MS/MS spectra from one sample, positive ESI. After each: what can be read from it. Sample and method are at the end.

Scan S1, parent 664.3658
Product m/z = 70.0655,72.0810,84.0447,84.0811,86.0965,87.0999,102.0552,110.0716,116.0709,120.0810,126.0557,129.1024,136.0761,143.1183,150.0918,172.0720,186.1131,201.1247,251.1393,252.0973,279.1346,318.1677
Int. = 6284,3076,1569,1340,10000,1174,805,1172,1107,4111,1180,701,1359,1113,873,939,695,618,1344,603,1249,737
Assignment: Likely formula C29H51N7O9 ([M+Na]+, ion C29H51N7NaO9+). Likely class: Carboxylic acids and derivatives. Another ion of the same compound would help confirm this. It comes off at 166 s.
Assigned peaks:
  70.0655: C4H8N+
  72.0810: C4H10N+
  84.0447: C4H6NO+
  84.0811: C5H10N+
  86.0965: C5H12N+
  102.0552: C4H8NO2+
  110.0716: C5H8N3+
  116.0709: C5H10NO2+
  120.0810: C8H10N+
  126.0557: C6H8NO2+
  129.1024: C6H13N2O+
  136.0761: C8H10NO+
  143.1183: C7H15N2O+
  150.0918: C9H12NO+
  172.0720: C6H10N3O3+
  186.1131: C9H16NO3+
  251.1393: C13H19N2O3+

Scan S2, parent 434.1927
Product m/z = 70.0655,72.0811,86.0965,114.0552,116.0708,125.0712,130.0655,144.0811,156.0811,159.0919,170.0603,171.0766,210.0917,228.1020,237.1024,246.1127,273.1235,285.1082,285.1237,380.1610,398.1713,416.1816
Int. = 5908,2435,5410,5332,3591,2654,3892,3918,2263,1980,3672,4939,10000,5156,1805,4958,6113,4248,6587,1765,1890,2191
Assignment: Likely formula C21H27N3O7 ([M+H]+, ion C21H28N3O7+). It comes off at 153 s.
Assigned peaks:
  70.0655: C4H8N+
  72.0811: C4H10N+
  86.0965: C5H12N+
  114.0552: C5H8NO2+
  116.0708: C5H10NO2+
  125.0712: C6H9N2O+
  130.0655: C9H8N+
  144.0811: C10H10N+
  156.0811: C11H10N+
  159.0919: C10H11N2+
  170.0603: C11H8NO+
  171.0766: C7H11N2O3+
  210.0917: C14H12NO+
  228.1020: C14H14NO2+
  237.1024: C15H13N2O+
  246.1127: C14H16NO3+
  273.1235: C15H17N2O3+
  285.1082: C12H17N2O6+
  285.1237: C16H17N2O3+
  380.1610: C21H22N3O4+ (loss of 3 H2O)
  398.1713: C21H24N3O5+ (loss of 2 H2O)
  416.1816: C21H26N3O6+ (loss of H2O)

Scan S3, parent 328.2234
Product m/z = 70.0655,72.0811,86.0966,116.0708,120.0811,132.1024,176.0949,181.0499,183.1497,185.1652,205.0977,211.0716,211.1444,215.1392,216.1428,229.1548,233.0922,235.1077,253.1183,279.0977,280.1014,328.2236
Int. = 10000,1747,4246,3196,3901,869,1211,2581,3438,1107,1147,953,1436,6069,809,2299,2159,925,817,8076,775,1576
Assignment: Likely formula C16H29N3O4 ([M+H]+, ion C16H30N3O4+). It comes off at 132 s.
Assigned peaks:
  70.0655: C4H8N+
  72.0811: C4H10N+
  86.0966: C5H12N+
  116.0708: C5H10NO2+
  120.0811: C8H10N+
  132.1024: C6H14NO2+
  176.0949: C10H12N2O+•
  183.1497: C10H19N2O+
  185.1652: C10H21N2O+
  211.1444: C11H19N2O2+
  215.1392: C10H19N2O3+
  229.1548: C11H21N2O3+ (loss of C5H9NO)
  328.2236: C16H30N3O4+ precursor

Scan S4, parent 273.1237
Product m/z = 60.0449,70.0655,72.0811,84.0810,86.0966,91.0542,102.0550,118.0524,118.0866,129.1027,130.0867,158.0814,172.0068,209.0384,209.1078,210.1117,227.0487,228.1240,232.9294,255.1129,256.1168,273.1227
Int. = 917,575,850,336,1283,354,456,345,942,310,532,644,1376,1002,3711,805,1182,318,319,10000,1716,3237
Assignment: Likely formula C15H16N2O3 ([M+H]+, ion C15H17N2O3+). Likely class: Carboxylic acids and derivatives. It comes off at 146 s.
Assigned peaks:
  60.0449: C2H6NO+
  70.0655: C4H8N+
  72.0811: C4H10N+
  86.0966: C5H12N+
  102.0550: C4H8NO2+
  118.0866: C5H12NO2+
  130.0867: C6H12NO2+
  158.0814: C7H12NO3+
  209.1078: C14H13N2+ (loss of CH2O2 + H2O)
  255.1129: C15H15N2O2+ (loss of H2O)
  273.1227: C15H17N2O3+ precursor

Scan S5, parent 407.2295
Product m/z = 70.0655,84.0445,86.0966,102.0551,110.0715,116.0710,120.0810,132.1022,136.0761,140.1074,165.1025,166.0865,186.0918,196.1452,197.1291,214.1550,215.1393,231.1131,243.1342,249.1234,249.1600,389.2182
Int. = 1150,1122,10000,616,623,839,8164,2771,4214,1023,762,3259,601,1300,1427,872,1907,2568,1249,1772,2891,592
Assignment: Likely formula C20H30N4O5 ([M+H]+, ion C20H31N4O5+). It comes off at 167 s.
Assigned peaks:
  70.0655: C4H8N+
  84.0445: C4H6NO+
  86.0966: C5H12N+
  102.0551: C4H8NO2+
  110.0715: C5H8N3+
  116.0710: C5H10NO2+
  120.0810: C8H10N+
  132.1022: C6H14NO2+
  136.0761: C8H10NO+
  140.1074: C8H14NO+
  165.1025: C9H13N2O+
  166.0865: C9H12NO2+
  186.0918: C12H12NO+
  196.1452: C10H18N3O+
  197.1291: C10H17N2O2+
  214.1550: C10H20N3O2+
  215.1393: C10H19N2O3+
  231.1131: C13H15N2O2+
  243.1342: C11H19N2O4+
  249.1234: C13H17N2O3+
  249.1600: C14H21N2O2+
  389.2182: C20H29N4O4+ (loss of H2O)

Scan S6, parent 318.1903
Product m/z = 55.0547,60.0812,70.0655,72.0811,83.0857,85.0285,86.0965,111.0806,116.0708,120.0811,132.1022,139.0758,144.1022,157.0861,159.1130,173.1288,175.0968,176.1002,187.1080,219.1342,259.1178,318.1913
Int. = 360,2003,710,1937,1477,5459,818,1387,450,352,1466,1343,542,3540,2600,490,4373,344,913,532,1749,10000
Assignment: Lipid: CAR 8:1;O2 (C15H27NO6, [M+H]+). The places of the oxygens and of any double bond are not determined. It comes off at 139 s.
Assigned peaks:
  55.0547: C4H7+
  60.0812: C3H10N+
  70.0655: C4H8N+
  72.0811: C4H10N+
  83.0857: C6H11+
  85.0285: C4H5O2+
  86.0965: C5H12N+
  111.0806: C7H11O+
  116.0708: C5H10NO2+
  120.0811: C8H10N+
  132.1022: C6H14NO2+
  139.0758: C8H11O2+
  144.1022: C7H14NO2+
  157.0861: C8H13O3+
  175.0968: C8H15O4+
  259.1178: C12H19O6+ (loss of C3H9N)
  318.1913: C15H28NO6+ precursor

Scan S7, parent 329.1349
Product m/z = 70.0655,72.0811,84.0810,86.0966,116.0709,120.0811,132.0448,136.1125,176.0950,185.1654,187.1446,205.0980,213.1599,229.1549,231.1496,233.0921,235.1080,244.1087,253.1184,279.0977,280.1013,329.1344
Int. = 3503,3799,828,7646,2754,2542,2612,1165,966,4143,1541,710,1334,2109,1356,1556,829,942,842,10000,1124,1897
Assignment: Likely formula C14H20N2O7 ([M+H]+, ion C14H21N2O7+). Likely class: Carboxylic acids and derivatives. It comes off at 135 s.
Assigned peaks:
  70.0655: C4H8N+
  72.0811: C4H10N+
  84.0810: C5H10N+
  86.0966: C5H12N+
  116.0709: C5H10NO2+
  120.0811: C8H10N+
  132.0448: C8H6NO+
  136.1125: C9H14N+
  205.0980: C11H13N2O2+
  213.1599: C11H21N2O2+
  229.1549: C11H21N2O3+ (loss of C3O4)
  233.0921: C12H13N2O3+ (loss of C2H8O4)
  235.1080: C12H15N2O3+ (loss of C2H6O4)
  253.1184: C12H17N2O4+ (loss of C2H4O3)
  279.0977: C13H15N2O5+ (loss of CH6O2)
  329.1344: C14H21N2O7+ precursor
Possible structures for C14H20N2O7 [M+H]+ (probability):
  COC1=C(NC(C(=O)O)C(C)O)C=C(CO)CC1=NCC(=O)O (in silico): 10%
  CC=C(NC1=C(OC)C(=NCC(=O)O)CC(O)(CO)C1)C(=O)O: 8%
  not listed: 82%

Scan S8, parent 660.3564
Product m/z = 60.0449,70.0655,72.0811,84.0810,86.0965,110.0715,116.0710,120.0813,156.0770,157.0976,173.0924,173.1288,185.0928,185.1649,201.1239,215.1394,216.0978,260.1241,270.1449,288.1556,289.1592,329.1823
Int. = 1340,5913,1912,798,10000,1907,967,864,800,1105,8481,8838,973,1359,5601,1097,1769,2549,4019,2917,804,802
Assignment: Likely formula C28H49N7O11 ([M+H]+, ion C28H50N7O11+). Likely class: Polypeptides. It comes off at 155 s.
Assigned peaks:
  60.0449: C2H6NO+
  70.0655: C4H8N+
  72.0811: C4H10N+
  84.0810: C5H10N+
  86.0965: C5H12N+
  110.0715: C5H8N3+
  116.0710: C5H10NO2+
  120.0813: C8H10N+
  156.0770: C6H10N3O2+
  157.0976: C7H13N2O2+
  173.0924: C7H13N2O3+
  173.1288: C8H17N2O2+
  185.0928: C8H13N2O3+
  185.1649: C10H21N2O+
  201.1239: C9H17N2O3+
  215.1394: C10H19N2O3+
  216.0978: C8H14N3O4+
  260.1241: C10H18N3O5+
  270.1449: C12H20N3O4+
  288.1556: C12H22N3O5+
Possible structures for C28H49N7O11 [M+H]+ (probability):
  CC(C)CC(NC(=O)C(N)CO)C(=O)NC(CO)C(=O)NC(CC(C)C)C(=O)NC(CO)C(=O)N1CCCC1C(=O)NCC(=O)O: 47%
  not listed: 53%

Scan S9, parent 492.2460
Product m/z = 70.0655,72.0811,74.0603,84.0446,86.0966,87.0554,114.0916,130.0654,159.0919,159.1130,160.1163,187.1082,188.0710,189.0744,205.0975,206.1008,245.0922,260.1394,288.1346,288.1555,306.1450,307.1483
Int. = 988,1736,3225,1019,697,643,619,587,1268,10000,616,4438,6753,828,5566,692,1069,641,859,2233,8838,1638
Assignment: Likely formula C23H33N5O7 ([M+H]+, ion C23H34N5O7+). It comes off at 159 s.
Assigned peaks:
  70.0655: C4H8N+
  72.0811: C4H10N+
  74.0603: C3H8NO+
  84.0446: C4H6NO+
  86.0966: C5H12N+
  87.0554: C3H7N2O+
  114.0916: C6H12NO+
  130.0654: C9H8N+
  159.0919: C10H11N2+
  159.1130: C7H15N2O2+
  187.1082: C8H15N2O3+
  188.0710: C11H10NO2+
  205.0975: C11H13N2O2+
  245.0922: C13H13N2O3+
  260.1394: C14H18N3O2+
  288.1346: C15H18N3O3+
  288.1555: C12H22N3O5+
  306.1450: C15H20N3O4+
Possible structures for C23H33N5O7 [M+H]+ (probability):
  CC(C)C(NC(=O)C(N)CO)C(=O)NC(C(=O)NC(Cc1c[nH]c2ccccc12)C(=O)O)C(C)O (in silico): 21%
  not listed: 79%

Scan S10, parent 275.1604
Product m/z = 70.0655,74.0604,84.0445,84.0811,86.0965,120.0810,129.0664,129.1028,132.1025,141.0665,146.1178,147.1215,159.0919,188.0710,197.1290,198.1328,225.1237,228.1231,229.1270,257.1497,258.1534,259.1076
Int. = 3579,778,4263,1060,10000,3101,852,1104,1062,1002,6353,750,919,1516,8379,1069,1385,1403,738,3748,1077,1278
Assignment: Likely formula C12H22N2O5 ([M+H]+, ion C12H23N2O5+). Likely class: Carboxylic acids and derivatives. It comes off at 137 s.
Assigned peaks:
  70.0655: C4H8N+
  74.0604: C3H8NO+
  84.0445: C4H6NO+
  84.0811: C5H10N+
  86.0965: C5H12N+
  120.0810: C8H10N+
  129.0664: C5H9N2O2+
  129.1028: C6H13N2O+
  132.1025: C6H14NO2+
  141.0665: C6H9N2O2+
  146.1178: C7H16NO2+
  159.0919: C10H11N2+
  197.1290: C10H17N2O2+ (loss of C2H6O3)
  225.1237: C11H17N2O3+ (loss of CH6O2)
  228.1231: C11H18NO4+ (loss of CH5NO)
  257.1497: C12H21N2O4+ (loss of H2O)
Possible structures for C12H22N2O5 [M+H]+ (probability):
  COC(=O)C(CC(C)C)NC(=O)C(N)CCC(=O)O (in silico): 18%
  not listed: 82%

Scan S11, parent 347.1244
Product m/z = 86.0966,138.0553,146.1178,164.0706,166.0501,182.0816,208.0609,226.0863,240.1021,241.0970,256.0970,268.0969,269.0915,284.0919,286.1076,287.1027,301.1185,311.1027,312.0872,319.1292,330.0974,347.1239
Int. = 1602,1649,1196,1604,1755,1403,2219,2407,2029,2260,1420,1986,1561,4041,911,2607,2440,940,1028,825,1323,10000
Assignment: Tentative composition C17H19N2O6+. It comes off at 147 s.
Assigned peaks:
  86.0966: C5H12N+
  138.0553: C7H8NO2+
  164.0706: C9H10NO2+
  166.0501: C8H8NO3+
  182.0816: C9H12NO3+
  208.0609: C10H10NO4+
  226.0863: C14H12NO2+
  240.1021: C15H14NO2+
  241.0970: C14H13N2O2+
  256.0970: C15H14NO3+ (loss of C2H5NO3)
  268.0969: C16H14NO3+ (loss of CH5NO3)
  269.0915: C15H13N2O3+ (loss of C2H6O3)
  284.0919: C16H14NO4+ (loss of CH5NO2)
  286.1076: C16H16NO4+ (loss of CH3NO2)
  287.1027: C15H15N2O4+ (loss of C2H4O2)
  301.1185: C16H17N2O4+ (loss of CH2O2)
  311.1027: C17H15N2O4+ (loss of 2 H2O)
  312.0872: C17H14NO5+ (loss of H2O + NH3)
  319.1292: C16H19N2O5+ (loss of CO)
  330.0974: C17H16NO6+ (loss of NH3)
  347.1239: C17H19N2O6+ precursor

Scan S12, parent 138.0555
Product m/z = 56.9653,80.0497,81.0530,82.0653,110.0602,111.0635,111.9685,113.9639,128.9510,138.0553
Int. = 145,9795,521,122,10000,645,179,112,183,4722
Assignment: The ion is C7H8NO2+. It comes off at 136 s.
Assigned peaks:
  80.0497: C5H6N+ (loss of C2H2O2)
  110.0602: C6H8NO+ (loss of CO)
  138.0553: C7H8NO2+ precursor

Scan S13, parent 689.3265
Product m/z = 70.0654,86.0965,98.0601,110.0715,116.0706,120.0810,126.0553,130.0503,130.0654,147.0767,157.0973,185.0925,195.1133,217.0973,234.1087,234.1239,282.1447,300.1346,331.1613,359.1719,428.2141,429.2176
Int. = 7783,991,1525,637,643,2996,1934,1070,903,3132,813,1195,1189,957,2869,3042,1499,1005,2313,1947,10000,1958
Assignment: Likely formula C31H44N8O10 ([M+H]+, ion C31H45N8O10+). It comes off at 151 s.
Assigned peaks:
  70.0654: C4H8N+
  86.0965: C5H12N+
  98.0601: C5H8NO+
  110.0715: C5H8N3+
  116.0706: C5H10NO2+
  120.0810: C8H10N+
  126.0553: C6H8NO2+
  130.0503: C5H8NO3+
  130.0654: C9H8N+
  147.0767: C5H11N2O3+
  157.0973: C7H13N2O2+
  185.0925: C8H13N2O3+
  195.1133: C10H15N2O2+
  217.0973: C12H13N2O2+
  234.1087: C8H16N3O5+
  234.1239: C12H16N3O2+
  282.1447: C13H20N3O4+
  300.1346: C16H18N3O3+
  428.2141: C18H30N5O7+

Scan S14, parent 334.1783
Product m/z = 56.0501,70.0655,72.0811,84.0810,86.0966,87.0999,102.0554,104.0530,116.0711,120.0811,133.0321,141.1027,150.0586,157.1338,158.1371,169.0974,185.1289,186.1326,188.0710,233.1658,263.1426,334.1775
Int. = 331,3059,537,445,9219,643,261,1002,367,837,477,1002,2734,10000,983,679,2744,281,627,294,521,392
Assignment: Likely formula C14H27N3O4S ([M+H]+, ion C14H28N3O4S+). It comes off at 133 s.
Assigned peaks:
  70.0655: C4H8N+
  72.0811: C4H10N+
  84.0810: C5H10N+
  86.0966: C5H12N+
  104.0530: C4H10NS+
  120.0811: C8H10N+
  133.0321: C5H9O2S+
  141.1027: C7H13N2O+
  150.0586: C5H12NO2S+
  157.1338: C8H17N2O+
  169.0974: C8H13N2O2+
  185.1289: C9H17N2O2+
  263.1426: C11H23N2O3S+ (loss of C3H5NO)
  334.1775: C14H28N3O4S+ precursor
Possible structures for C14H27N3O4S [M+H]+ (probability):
  Ala-Ile-Met, CCC(C)C(NC(=O)C(C)N)C(=O)NC(CCSC)C(=O)O: 30%
  Ala-Leu-Met, CSCCC(NC(=O)C(CC(C)C)NC(=O)C(C)N)C(=O)O: 8%
  not listed: 62%

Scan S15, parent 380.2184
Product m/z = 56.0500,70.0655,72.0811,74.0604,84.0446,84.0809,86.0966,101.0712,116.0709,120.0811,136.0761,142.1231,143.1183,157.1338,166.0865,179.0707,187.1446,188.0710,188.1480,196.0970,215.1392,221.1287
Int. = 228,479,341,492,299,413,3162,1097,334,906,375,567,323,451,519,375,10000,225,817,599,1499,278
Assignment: Likely formula C19H29N3O5 ([M+H]+, ion C19H30N3O5+). Likely class: Polypeptides. It comes off at 162 s.
Assigned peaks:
  70.0655: C4H8N+
  74.0604: C3H8NO+
  84.0809: C5H10N+
  86.0966: C5H12N+
  101.0712: C4H9N2O+
  120.0811: C8H10N+
  142.1231: C8H16NO+
  157.1338: C8H17N2O+
  166.0865: C9H12NO2+
  187.1446: C9H19N2O2+
  196.0970: C10H14NO3+
  215.1392: C10H19N2O3+
Possible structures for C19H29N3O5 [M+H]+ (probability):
  Thr-Ile-Phe, CCC(C)C(NC(=O)C(N)C(C)O)C(=O)NC(Cc1ccccc1)C(=O)O: 44%
  Thr-Leu-Phe, CC(C)CC(NC(=O)C(N)C(C)O)C(=O)NC(Cc1ccccc1)C(=O)O: 7%
  not listed: 49%

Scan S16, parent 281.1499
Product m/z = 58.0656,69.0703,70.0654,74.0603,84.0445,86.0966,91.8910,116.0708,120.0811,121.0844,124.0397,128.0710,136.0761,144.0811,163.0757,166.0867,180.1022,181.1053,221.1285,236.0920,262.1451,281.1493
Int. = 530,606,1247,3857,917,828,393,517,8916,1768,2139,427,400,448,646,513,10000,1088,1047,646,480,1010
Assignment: Level 3: related to the [M+H]+ ion of H-Thr-Phe-OH, CC(O)C(N)C(=O)NC(Cc1ccccc1)C(=O)O, with +CH2 (+14.0157 Da). Formula C14H20N2O4, [M+H]+. The scaffold is a hypothesis. It comes off at 148 s.
Assigned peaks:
  58.0656: C3H8N+
  69.0703: C5H9+
  70.0654: C4H8N+
  74.0603: C3H8NO+
  84.0445: C4H6NO+
  86.0966: C5H12N+
  116.0708: C5H10NO2+
  120.0811: C8H10N+
  136.0761: C8H10NO+
  144.0811: C10H10N+
  163.0757: C10H11O2+
  166.0867: C9H12NO2+
  180.1022: C10H14NO2+
  221.1285: C12H17N2O2+ (loss of C2H4O2)
  281.1493: C14H21N2O4+ precursor

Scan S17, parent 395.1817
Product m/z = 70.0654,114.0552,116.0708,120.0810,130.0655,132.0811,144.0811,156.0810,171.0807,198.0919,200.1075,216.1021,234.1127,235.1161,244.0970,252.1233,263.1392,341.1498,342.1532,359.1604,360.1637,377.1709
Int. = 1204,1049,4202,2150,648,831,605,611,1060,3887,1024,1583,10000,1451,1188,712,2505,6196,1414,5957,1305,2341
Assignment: Likely formula C19H26N2O7 ([M+H]+, ion C19H27N2O7+). Likely class: Carboxylic acids and derivatives. It comes off at 144 s.
Assigned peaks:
  70.0654: C4H8N+
  114.0552: C5H8NO2+
  116.0708: C5H10NO2+
  120.0810: C8H10N+
  130.0655: C9H8N+
  132.0811: C9H10N+
  144.0811: C10H10N+
  156.0810: C11H10N+
  171.0807: C12H11O+
  198.0919: C13H12NO+
  200.1075: C13H14NO+
  216.1021: C13H14NO2+
  234.1127: C13H16NO3+
  244.0970: C14H14NO3+
  252.1233: C13H18NO4+
  263.1392: C14H19N2O3+
  341.1498: C19H21N2O4+ (loss of 3 H2O)
  359.1604: C19H23N2O5+ (loss of 2 H2O)
  377.1709: C19H25N2O6+ (loss of H2O)

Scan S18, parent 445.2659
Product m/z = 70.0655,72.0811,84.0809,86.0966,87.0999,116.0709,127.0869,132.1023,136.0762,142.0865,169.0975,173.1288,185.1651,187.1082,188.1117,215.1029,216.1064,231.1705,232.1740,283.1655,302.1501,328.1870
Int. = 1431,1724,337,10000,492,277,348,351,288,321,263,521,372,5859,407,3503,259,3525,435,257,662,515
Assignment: Likely formula C20H36N4O7 ([M+H]+, ion C20H37N4O7+). Likely class: Polypeptides. It comes off at 156 s.
Assigned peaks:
  70.0655: C4H8N+
  72.0811: C4H10N+
  86.0966: C5H12N+
  173.1288: C8H17N2O2+
  187.1082: C8H15N2O3+
  215.1029: C9H15N2O4+
  231.1705: C11H23N2O3+
  328.1870: C15H26N3O5+
Possible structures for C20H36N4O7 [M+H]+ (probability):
  CC(C)CC(NC(=O)C(NC(=O)C(N)CC(=O)O)C(C)C)C(=O)NC(C(=O)O)C(C)C (in silico): 16%
  CCC(C)C(NC(=O)C(NC(=O)C(N)CC(=O)O)C(C)C)C(=O)NC(C(=O)O)C(C)C (in silico): 3%
  not listed: 81%

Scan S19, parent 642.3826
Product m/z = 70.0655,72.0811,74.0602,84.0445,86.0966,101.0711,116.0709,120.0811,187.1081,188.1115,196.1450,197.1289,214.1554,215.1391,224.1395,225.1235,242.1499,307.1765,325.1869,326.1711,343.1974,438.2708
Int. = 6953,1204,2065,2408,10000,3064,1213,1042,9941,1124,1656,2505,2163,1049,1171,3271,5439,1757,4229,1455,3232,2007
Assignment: Likely formula C29H51N7O9 ([M+H]+, ion C29H52N7O9+). Likely class: Carboxylic acids and derivatives. It comes off at 166 s.
Assigned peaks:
  70.0655: C4H8N+
  72.0811: C4H10N+
  74.0602: C3H8NO+
  84.0445: C4H6NO+
  86.0966: C5H12N+
  101.0711: C4H9N2O+
  116.0709: C5H10NO2+
  120.0811: C8H10N+
  187.1081: C8H15N2O3+
  196.1450: C10H18N3O+
  197.1289: C10H17N2O2+
  214.1554: C10H20N3O2+
  215.1391: C10H19N2O3+
  224.1395: C11H18N3O2+
  225.1235: C11H17N2O3+
  242.1499: C11H20N3O3+
  326.1711: C15H24N3O5+

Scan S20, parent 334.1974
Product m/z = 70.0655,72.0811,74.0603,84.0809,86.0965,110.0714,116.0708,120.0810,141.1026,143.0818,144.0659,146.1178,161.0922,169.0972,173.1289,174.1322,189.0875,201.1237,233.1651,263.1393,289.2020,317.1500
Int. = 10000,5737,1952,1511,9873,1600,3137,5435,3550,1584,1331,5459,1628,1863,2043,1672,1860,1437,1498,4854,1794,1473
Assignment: Likely formula C14H27N3O6 ([M+H]+, ion C14H28N3O6+). It comes off at 137 s.
Assigned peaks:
  70.0655: C4H8N+
  72.0811: C4H10N+
  74.0603: C3H8NO+
  84.0809: C5H10N+
  86.0965: C5H12N+
  110.0714: C5H8N3+
  116.0708: C5H10NO2+
  120.0810: C8H10N+
  141.1026: C7H13N2O+
  143.0818: C6H11N2O2+
  144.0659: C6H10NO3+
  146.1178: C7H16NO2+
  161.0922: C6H13N2O3+
  169.0972: C8H13N2O2+
  173.1289: C8H17N2O2+
  189.0875: C7H13N2O4+
  201.1237: C9H17N2O3+
  263.1393: C14H19N2O3+ (loss of H9NO3)

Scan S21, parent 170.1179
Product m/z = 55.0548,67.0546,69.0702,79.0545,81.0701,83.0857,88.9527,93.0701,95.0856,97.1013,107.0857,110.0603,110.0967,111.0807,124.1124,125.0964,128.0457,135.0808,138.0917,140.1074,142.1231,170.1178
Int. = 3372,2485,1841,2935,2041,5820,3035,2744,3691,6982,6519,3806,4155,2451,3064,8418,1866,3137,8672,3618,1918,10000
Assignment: The ion is C9H16NO2+. It comes off at 152 s.
Assigned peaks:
  55.0548: C4H7+
  67.0546: C5H7+
  69.0702: C5H9+
  79.0545: C6H7+ (loss of C3H9NO2)
  81.0701: C6H9+ (loss of C3H7NO2)
  83.0857: C6H11+ (loss of C3H5NO2)
  93.0701: C7H9+ (loss of C2H7NO2)
  95.0856: C7H11+ (loss of C2H5NO2)
  97.1013: C7H13+ (loss of C2H3NO2)
  107.0857: C8H11+ (loss of CH5NO2)
  110.0603: C6H8NO+ (loss of C3H8O)
  110.0967: C7H12N+ (loss of C2H4O2)
  111.0807: C7H11O+ (loss of C2H5NO)
  124.1124: C8H14N+ (loss of CH2O2)
  125.0964: C8H13O+ (loss of CH3NO)
  135.0808: C9H11O+ (loss of H2O + NH3)
  138.0917: C8H12NO+ (loss of CH4O)
  140.1074: C8H14NO+ (loss of CH2O)
  142.1231: C8H16NO+ (loss of CO)
  170.1178: C9H16NO2+ precursor

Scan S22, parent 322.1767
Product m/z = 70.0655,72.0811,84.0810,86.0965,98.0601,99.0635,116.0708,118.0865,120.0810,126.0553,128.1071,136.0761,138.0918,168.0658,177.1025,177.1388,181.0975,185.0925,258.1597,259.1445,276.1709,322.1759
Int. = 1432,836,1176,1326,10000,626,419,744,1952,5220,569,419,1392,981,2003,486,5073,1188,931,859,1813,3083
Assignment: The ion is C16H24N3O4+. It comes off at 142 s.
Assigned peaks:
  70.0655: C4H8N+
  72.0811: C4H10N+
  84.0810: C5H10N+
  86.0965: C5H12N+
  98.0601: C5H8NO+
  116.0708: C5H10NO2+
  118.0865: C5H12NO2+
  120.0810: C8H10N+
  126.0553: C6H8NO2+
  128.1071: C7H14NO+
  136.0761: C8H10NO+
  138.0918: C8H12NO+
  168.0658: C8H10NO3+
  177.1025: C10H13N2O+
  177.1388: C11H17N2+
  181.0975: C9H13N2O2+
  185.0925: C8H13N2O3+
  258.1597: C15H20N3O+ (loss of CH2O2 + H2O)
  259.1445: C15H19N2O2+ (loss of CH5NO2)
  276.1709: C15H22N3O2+ (loss of CH2O2)
  322.1759: C16H24N3O4+ precursor

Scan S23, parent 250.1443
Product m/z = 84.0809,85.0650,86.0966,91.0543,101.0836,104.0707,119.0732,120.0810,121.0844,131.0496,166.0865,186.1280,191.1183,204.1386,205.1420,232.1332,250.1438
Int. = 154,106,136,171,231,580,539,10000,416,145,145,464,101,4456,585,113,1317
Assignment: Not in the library, but it fragments like a known compound (C=CC(=O)NC(Cc1ccccc1)C(=O)O) offset by +30.0470 = +C2H6. That gives C14H19NO3 ([M+H]+). The scaffold is a hypothesis. It comes off at 132 s.
Assigned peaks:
  85.0650: C5H9O+
  86.0966: C5H12N+
  91.0543: C7H7+
  120.0810: C8H10N+
  131.0496: C9H7O+
  166.0865: C9H12NO2+ (loss of C5H8O)
  204.1386: C13H18NO+ (loss of CH2O2)
  232.1332: C14H18NO2+ (loss of H2O)
  250.1438: C14H20NO3+ precursor

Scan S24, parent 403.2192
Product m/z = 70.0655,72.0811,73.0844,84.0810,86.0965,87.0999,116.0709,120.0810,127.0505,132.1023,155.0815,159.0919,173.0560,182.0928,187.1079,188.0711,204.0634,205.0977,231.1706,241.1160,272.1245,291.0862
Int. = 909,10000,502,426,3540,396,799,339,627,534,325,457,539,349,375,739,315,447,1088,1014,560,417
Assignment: Likely formula C17H30N4O7 ([M+H]+, ion C17H31N4O7+). It comes off at 136 s.
Assigned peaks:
  70.0655: C4H8N+
  72.0811: C4H10N+
  84.0810: C5H10N+
  86.0965: C5H12N+
  116.0709: C5H10NO2+
  127.0505: C5H7N2O2+
  132.1023: C6H14NO2+
  159.0919: C10H11N2+
  173.0560: C6H9N2O4+
  188.0711: C11H10NO2+
  205.0977: C11H13N2O2+
  231.1706: C11H23N2O3+
  272.1245: C11H18N3O5+

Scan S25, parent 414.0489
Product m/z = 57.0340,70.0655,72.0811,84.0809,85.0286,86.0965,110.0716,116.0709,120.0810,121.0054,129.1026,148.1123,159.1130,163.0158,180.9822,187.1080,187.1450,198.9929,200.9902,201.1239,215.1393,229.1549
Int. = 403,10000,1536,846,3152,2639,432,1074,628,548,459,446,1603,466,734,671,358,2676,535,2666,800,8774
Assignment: The ion is C12H23Cl3NO8+. Likely class: Organooxygen compounds. It comes off at 145 s.
Assigned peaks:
  57.0340: C3H5O+
  85.0286: C4H5O2+
  121.0054: C4H6ClO2+
  163.0158: C6H8ClO3+
  180.9822: C6H7Cl2O2+
  198.9929: C6H9Cl2O3+

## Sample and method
Source: Homo sapiens
Acquired on: Q Exactive
Study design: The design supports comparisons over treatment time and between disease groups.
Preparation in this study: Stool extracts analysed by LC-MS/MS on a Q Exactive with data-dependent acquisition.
Run details: material: feces; time: week 2; clinical group: inflammatory bowel disease
Data set: Untargeted Metabolomics Samples UCSD
Repository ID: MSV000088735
